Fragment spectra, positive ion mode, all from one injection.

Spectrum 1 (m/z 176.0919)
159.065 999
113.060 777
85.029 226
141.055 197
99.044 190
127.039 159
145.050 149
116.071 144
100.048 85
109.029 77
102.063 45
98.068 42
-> The ion is best explained as C7H14NO4+. Retention time: 3.1 min.

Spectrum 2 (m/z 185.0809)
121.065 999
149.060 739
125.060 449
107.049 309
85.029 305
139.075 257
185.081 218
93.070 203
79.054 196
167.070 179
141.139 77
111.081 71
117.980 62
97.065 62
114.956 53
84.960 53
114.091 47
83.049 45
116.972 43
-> Ion formula C9H13O4+; adduct and structure open. Estimated probability 1.00. Retention time: 3.1 min.

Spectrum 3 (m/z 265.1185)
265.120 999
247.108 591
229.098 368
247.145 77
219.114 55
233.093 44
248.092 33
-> Ion formula C13H17N2O4+; adduct and structure open. Possibly formed in the source. Estimated probability 1.00. Retention time: 3.1 min.

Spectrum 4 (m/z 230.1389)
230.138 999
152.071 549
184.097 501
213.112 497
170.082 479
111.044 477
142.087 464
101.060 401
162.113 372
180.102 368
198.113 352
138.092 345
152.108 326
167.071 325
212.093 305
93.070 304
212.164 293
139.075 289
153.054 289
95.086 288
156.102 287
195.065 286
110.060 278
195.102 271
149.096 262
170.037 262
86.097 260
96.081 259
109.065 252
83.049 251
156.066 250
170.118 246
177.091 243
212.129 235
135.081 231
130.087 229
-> Ion formula C11H20NO4+; adduct and structure open. Estimated probability 0.97. Retention time: 3.1 min.

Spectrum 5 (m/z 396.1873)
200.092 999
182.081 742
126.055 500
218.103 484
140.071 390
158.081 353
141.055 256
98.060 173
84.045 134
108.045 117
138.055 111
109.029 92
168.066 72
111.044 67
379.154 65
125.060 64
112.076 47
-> Ion C16H30NO10+, likely [M+H]+ of C16H29NO10; structure open. Class: Organooxygen compounds. Estimated probability 0.96. Retention time: 3.1 min.

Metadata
Instrument: Q Exactive
Preparation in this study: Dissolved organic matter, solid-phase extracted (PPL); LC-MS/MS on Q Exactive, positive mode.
Study design: Dissolved organic matter samples were analysed by LC-MS/MS as part of an inter-laboratory comparison. Sample types appear to be A, M and mixtures of A with M at different proportions, with triplicate runs.
Material: dissolved organic matter
Method: Q Exactive, positive mode, MS2
Dataset: DOM Interlab-LCMS Lab1
Repository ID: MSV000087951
